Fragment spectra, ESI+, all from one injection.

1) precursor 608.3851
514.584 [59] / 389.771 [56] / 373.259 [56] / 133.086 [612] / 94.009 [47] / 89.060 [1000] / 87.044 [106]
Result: Fragments: 133.086 C6H13O3+, 89.060 C4H9O2+. HO-PEG13-OH, OCCOCCOCCOCCOCCOCCOCCOCCOCCOCCOCCOCCOCCO; C26H54O14, [M+NH4]+. No standard was run. RT 3.0 min.
Possible structures for C26H54O14 [M+NH4]+ (probability): HO-PEG13-OH, OCCOCCOCCOCCOCCOCCOCCOCCOCCOCCOCCOCCOCCO 0.95; none of these 0.05

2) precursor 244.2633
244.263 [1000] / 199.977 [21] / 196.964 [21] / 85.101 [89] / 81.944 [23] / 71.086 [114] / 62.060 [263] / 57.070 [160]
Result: Fragments: 71.086 C5H11+, 62.060 C2H8NO+, 57.070 C4H9+. Ion formula C15H34NO+; adduct and structure open. RT 5.2 min.

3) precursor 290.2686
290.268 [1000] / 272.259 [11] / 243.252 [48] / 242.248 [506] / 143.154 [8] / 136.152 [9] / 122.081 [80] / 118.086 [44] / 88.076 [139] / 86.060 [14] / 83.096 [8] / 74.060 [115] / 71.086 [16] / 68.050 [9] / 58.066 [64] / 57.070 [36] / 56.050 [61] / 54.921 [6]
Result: Main product ions: 242.248 C15H32NO+, 88.076 C4H10NO+, 74.060 C3H8NO+. Ion C16H36NO3+, likely [M+H]+ of C16H35NO3; structure open. RT 5.0 min.
Possible structures for C16H35NO3 [M+H]+ (probability): N,N-bis(2-hydroxyethyl)dodecan-1-amine oxide, CCCCCCCCCCCC[N+]([O-])(CCO)CCO 0.49; none of these 0.51

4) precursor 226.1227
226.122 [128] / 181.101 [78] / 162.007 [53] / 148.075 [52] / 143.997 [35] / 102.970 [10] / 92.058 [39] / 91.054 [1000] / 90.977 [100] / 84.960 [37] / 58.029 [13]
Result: Peaks explained: 181.101 C14H13+, 91.054 C7H7+. Ion formula C15H16NO+; adduct and structure open. RT 5.1 min.

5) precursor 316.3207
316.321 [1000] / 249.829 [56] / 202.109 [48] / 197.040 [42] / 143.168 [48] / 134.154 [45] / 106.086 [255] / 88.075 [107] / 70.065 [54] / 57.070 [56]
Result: Fragments: 106.086 C4H12NO2+, 88.075 C4H10NO+, 70.065 C4H8N+, 57.070 C4H9+. Ion C19H42NO2+, likely [M+H]+ of C19H41NO2; structure open. RT 5.9 min.
Possible structures (probability): 2-[2-hydroxyethyl(pentadecyl)amino]ethanol, CCCCCCCCCCCCCCCN(CCO)CCO as [M+H]+ 0.35; FA 19:0, CCCCCCCCCCCCCCCCCCC(=O)O as [M+NH4]+ 0.19; Methyl stearate, CCCCCCCCCCCCCCCCCC(=O)OC as [M+NH4]+ 0.16; none of these 0.30

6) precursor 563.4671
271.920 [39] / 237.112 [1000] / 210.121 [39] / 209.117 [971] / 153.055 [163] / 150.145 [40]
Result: Fragments: 237.112 C13H17O4+, 209.117 C12H17O3+, 153.055 C8H9O3+. Ion formula C35H63O5+; adduct and structure open. RT 10.3 min.

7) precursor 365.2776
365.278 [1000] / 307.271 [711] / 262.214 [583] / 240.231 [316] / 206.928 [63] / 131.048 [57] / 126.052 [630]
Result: Assigned ions: 307.271 C17H36N2NaO+, 262.214 C15H29NNaO+, 126.052 C4H9NNaO2+. Lauramidopropyl betaine, CCCCCCCCCCCC(=O)NCCC[N+](C)(C)CC(=O)[O-] or a close isomer (C19H38N2O3, [M+Na]+). Likely class: Carboxylic acids and derivatives. RT 4.9 min.
Possible structures for C19H38N2O3 [M+Na]+ (probability): Lauramidopropyl betaine, CCCCCCCCCCCC(=O)NCCC[N+](C)(C)CC(=O)[O-] 0.94; none of these 0.06

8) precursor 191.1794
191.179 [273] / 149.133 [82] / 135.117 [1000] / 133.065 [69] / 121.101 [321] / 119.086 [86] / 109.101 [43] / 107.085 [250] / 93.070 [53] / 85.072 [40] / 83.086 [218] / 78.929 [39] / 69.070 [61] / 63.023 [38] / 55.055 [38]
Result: Assigned ions: 135.117 C10H15+, 121.101 C9H13+, 107.085 C8H11+, 83.086 C6H11+. Ion formula C14H23+; adduct and structure open. RT 5.5 min.

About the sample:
Mass spectrometer: Q Exactive
Run type: blank
Title: Fecal characterization test dataset
